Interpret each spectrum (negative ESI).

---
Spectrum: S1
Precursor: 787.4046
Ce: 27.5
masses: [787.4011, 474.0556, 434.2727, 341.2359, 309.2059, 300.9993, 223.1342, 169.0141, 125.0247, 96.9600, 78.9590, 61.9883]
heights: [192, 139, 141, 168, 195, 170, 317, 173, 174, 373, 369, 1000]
No annotation.

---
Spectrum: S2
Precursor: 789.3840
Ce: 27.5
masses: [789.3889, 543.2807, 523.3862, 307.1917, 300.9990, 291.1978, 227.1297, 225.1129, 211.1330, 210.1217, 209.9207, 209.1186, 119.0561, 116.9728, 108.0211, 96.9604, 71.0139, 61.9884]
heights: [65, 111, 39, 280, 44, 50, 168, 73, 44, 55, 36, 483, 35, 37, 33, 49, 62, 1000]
Unknown.

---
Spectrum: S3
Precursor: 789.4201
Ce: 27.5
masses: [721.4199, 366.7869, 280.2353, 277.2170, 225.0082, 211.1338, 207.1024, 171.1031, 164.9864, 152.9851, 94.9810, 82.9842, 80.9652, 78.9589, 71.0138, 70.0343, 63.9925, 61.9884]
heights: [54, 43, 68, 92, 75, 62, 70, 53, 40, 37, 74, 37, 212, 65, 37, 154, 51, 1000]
No annotation.

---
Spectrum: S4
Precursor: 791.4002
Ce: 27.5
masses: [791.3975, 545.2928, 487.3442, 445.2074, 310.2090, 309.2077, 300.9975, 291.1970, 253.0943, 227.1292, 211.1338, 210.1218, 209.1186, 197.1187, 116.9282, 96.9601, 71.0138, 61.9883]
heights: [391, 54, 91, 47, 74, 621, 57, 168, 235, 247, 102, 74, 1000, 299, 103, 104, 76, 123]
Not annotated.

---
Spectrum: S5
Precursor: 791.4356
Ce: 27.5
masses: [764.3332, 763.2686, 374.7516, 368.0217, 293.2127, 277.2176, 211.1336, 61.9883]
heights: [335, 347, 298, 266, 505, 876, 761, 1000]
Unknown.

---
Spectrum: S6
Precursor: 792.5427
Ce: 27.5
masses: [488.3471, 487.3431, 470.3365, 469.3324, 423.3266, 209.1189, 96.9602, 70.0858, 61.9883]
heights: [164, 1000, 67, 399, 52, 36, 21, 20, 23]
Not annotated.

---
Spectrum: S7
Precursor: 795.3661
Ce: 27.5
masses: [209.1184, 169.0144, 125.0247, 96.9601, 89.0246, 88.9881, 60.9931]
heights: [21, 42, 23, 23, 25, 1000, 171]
No annotation.

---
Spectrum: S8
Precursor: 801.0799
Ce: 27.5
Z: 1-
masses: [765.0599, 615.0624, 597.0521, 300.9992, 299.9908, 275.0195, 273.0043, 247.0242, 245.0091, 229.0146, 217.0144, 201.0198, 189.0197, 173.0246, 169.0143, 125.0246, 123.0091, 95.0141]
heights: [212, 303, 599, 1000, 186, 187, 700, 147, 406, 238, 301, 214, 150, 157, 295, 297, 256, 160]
assignment: ["C34H21O21- loss of 2 H2O", "C27H19O17- loss of C7H6O6", "C27H17O16-", null, null, "C13H7O7-", null, "C12H7O6-", null, null, null, null, null, null, "C7H5O5-", "C6H5O3-", null, "C5H3O2-"]
Likely formula C34H26O23 ([M-H]-, ion C34H25O23-). Likely class: Tannins. Confidence 0.98.

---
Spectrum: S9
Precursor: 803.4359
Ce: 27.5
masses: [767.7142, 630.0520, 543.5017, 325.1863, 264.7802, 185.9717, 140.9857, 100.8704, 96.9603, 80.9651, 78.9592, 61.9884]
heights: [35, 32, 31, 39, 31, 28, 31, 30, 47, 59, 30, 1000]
No annotation.

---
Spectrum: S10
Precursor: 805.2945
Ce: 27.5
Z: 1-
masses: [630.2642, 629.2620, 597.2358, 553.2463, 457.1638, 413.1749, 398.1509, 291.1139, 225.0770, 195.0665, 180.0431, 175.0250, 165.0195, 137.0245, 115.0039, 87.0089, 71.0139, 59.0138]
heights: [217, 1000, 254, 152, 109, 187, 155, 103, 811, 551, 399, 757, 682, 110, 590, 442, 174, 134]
assignment: [null, null, null, null, "C26H23N3O5-•", "C25H23N3O3-•", "C24H20N3O3-", "C18H15N2O2-", "C11H13O5-", "C10H11O4-", "C9H8O4-•", "C6H7O6-", "C8H5O4-", "C7H5O3-", "C4H3O4-", "C3H3O3-", "C3H3O2-", "C2H3O2-"]
Likely formula C40H46N4O14 ([M-H]-, ion C40H45N4O14-). Confidence 0.94.

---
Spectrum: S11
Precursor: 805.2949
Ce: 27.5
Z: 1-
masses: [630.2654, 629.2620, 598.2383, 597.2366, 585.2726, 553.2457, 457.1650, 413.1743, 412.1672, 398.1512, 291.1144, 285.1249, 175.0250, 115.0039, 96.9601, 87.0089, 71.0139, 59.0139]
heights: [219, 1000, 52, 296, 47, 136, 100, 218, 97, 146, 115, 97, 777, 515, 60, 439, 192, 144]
assignment: [null, null, null, null, null, null, "C26H23N3O5-•", "C25H23N3O3-•", "C25H22N3O3-", "C24H20N3O3-", "C18H15N2O2-", "C16H17N2O3-", "C6H7O6-", "C4H3O4-", null, "C3H3O3-", "C3H3O2-", "C2H3O2-"]
Likely formula C40H46N4O14 ([M-H]-, ion C40H45N4O14-). Confidence 0.98.

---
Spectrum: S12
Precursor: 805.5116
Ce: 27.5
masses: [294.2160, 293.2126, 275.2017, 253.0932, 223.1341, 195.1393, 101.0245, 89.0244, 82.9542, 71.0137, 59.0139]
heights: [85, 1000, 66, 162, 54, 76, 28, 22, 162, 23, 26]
Unassigned.

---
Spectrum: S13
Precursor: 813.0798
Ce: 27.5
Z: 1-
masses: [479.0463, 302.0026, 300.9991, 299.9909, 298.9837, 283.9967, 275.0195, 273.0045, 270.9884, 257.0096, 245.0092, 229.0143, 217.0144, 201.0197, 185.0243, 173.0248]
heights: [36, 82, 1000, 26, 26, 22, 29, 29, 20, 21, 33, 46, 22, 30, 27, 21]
Likely formula C35H26O23 ([M-H]-, ion C35H25O23-). Likely class: Tannins. Confidence 0.93.

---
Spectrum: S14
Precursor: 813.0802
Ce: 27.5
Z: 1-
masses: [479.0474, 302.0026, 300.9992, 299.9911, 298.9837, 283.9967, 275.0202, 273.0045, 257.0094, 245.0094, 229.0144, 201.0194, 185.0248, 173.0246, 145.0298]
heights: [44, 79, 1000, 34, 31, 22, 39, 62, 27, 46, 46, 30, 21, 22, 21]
assignment: ["C20H15O14-", null, null, null, null, null, null, null, null, null, null, null, null, null, null]
Likely formula C35H26O23 ([M-H]-, ion C35H25O23-). Likely class: Tannins. Confidence 0.94.

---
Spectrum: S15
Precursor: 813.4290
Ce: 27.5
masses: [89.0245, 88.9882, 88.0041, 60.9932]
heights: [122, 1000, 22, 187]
Not annotated.

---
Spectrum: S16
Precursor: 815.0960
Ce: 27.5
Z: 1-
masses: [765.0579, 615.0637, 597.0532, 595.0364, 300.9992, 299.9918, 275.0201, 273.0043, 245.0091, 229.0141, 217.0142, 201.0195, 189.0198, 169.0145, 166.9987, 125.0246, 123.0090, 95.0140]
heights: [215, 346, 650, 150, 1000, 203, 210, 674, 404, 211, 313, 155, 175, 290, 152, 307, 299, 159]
assignment: ["C34H21O21- loss of CH6O2", "C27H19O17-", "C27H17O16-", "C27H15O16-", null, null, "C13H7O7-", null, null, null, null, null, null, "C7H5O5-", null, "C6H5O3-", null, "C5H3O2-"]
Likely formula C35H28O23 ([M-H]-, ion C35H27O23-). Likely class: Tannins. Confidence 0.96.

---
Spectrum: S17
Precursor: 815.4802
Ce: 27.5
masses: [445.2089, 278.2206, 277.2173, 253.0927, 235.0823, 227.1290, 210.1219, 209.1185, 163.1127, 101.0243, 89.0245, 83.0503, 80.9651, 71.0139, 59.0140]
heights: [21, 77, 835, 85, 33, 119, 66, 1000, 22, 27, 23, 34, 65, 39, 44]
No confident match or formula.

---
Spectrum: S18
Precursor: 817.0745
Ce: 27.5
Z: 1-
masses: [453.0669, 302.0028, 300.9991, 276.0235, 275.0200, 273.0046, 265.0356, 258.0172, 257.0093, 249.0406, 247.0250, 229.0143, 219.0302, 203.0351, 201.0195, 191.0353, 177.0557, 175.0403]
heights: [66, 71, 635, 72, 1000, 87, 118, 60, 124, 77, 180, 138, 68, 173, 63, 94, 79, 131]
assignment: ["C19H17O13-", null, null, null, "C13H7O7-", null, "C12H9O7-", null, null, "C12H9O6-", "C12H7O6-", null, "C11H7O5-", "C11H7O4-", null, "C10H7O4-", "C10H9O3-", "C10H7O3-"]
Likely formula C34H26O24 ([M-H]-, ion C34H25O24-). Likely class: Tannins. Confidence 0.95.

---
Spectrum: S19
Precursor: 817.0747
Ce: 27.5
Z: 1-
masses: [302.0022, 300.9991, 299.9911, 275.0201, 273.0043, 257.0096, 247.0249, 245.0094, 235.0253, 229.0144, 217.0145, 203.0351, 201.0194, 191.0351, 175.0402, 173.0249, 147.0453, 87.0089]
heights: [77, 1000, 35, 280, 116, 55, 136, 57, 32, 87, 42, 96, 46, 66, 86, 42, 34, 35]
assignment: [null, null, null, "C13H7O7-", null, null, "C12H7O6-", null, null, null, null, "C11H7O4-", null, "C10H7O4-", "C10H7O3-", null, null, null]
Likely formula C34H26O24 ([M-H]-, ion C34H25O24-). Likely class: Tannins. Confidence 0.95.

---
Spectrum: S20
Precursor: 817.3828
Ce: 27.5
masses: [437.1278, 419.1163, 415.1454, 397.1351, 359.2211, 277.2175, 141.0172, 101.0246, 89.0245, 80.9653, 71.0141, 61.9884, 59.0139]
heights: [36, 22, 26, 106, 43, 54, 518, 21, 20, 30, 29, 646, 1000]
No annotation.

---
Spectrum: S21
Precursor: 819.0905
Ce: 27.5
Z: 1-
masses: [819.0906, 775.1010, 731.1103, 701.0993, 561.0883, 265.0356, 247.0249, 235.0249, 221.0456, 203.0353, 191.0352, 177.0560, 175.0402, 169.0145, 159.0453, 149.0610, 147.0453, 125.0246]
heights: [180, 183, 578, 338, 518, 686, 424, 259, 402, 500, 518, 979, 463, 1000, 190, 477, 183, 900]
assignment: ["precursor", "C33H27O22- loss of CO2", "C32H27O20- loss of C2O4", "C31H25O19- loss of C3H2O5", "C25H21O15-", "C12H9O7-", "C12H7O6-", "C11H7O6-", "C11H9O5-", "C11H7O4-", "C10H7O4-", "C10H9O3-", "C10H7O3-", "C7H5O5-", "C10H7O2-", "C9H9O2-", "C9H7O2-", "C6H5O3-"]
Likely formula C34H28O24 ([M-H]-, ion C34H27O24-). Confidence 0.95.

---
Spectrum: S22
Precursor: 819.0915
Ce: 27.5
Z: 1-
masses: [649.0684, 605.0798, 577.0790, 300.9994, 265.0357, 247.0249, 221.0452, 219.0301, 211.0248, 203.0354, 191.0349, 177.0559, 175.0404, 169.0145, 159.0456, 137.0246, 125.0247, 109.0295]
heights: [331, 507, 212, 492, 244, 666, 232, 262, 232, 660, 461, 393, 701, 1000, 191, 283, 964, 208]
assignment: ["C27H21O19- loss of C7H6O5", "C26H21O17-", "C32H17O11-", null, "C12H9O7-", "C12H7O6-", "C11H9O5-", "C11H7O5-", "C9H7O6-", "C11H7O4-", "C10H7O4-", "C10H9O3-", "C10H7O3-", "C7H5O5-", "C10H7O2-", "C7H5O3-", "C6H5O3-", "C6H5O2-"]
Likely formula C34H28O24 ([M-H]-, ion C34H27O24-). Confidence 0.92.

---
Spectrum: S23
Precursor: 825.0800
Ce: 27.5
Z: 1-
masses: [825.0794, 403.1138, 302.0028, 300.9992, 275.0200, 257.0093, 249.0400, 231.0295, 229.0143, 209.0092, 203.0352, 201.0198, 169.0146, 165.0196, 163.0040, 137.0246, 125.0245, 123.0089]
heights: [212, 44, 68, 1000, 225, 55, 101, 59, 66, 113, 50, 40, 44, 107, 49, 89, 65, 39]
assignment: ["precursor", null, null, null, "C13H7O7-", null, "C12H9O6-", "C12H7O5-", null, "C9H5O6-", "C11H7O4-", null, "C7H5O5-", "C8H5O4-", null, "C7H5O3-", "C6H5O3-", null]
Likely formula C36H26O23 ([M-H]-, ion C36H25O23-). Likely class: Tannins. Confidence 0.96.

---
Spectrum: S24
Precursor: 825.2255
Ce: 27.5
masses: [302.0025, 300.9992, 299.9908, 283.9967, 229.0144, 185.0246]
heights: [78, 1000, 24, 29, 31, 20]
No annotation.

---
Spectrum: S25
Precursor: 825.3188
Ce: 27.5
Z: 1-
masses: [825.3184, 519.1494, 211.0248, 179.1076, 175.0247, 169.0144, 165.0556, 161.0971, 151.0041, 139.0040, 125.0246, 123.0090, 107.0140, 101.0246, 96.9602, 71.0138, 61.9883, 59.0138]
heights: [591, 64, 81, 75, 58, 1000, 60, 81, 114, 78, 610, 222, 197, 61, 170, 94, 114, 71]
assignment: ["precursor", null, "C9H7O6-", "C11H15O2-", "C6H7O6-", "C7H5O5-", "C9H9O3-", "C11H13O-", null, null, "C6H5O3-", null, null, "C4H5O3-", null, "C3H3O2-", null, "C2H3O2-"]
The ion is C39H53O19-. Confidence 0.93.

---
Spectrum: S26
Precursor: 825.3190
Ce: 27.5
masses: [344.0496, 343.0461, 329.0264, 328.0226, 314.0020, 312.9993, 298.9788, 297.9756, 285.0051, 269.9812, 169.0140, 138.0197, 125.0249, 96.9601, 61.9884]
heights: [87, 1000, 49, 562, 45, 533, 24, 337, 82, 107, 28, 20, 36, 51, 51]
Unassigned.

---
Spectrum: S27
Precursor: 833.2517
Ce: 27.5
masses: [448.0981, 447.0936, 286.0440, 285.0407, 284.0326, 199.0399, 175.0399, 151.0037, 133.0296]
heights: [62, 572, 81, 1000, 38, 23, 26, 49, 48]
Unknown.

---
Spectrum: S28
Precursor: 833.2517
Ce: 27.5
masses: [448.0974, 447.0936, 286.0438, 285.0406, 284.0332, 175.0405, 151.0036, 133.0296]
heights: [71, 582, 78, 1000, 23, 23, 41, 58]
Unknown.

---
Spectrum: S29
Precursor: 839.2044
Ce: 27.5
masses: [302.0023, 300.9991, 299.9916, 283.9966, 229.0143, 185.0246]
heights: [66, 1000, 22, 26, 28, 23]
No confident match or formula.

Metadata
Species named by the depositors: Punica granatum
Mass spectrometer: Q Exactive
Dataset: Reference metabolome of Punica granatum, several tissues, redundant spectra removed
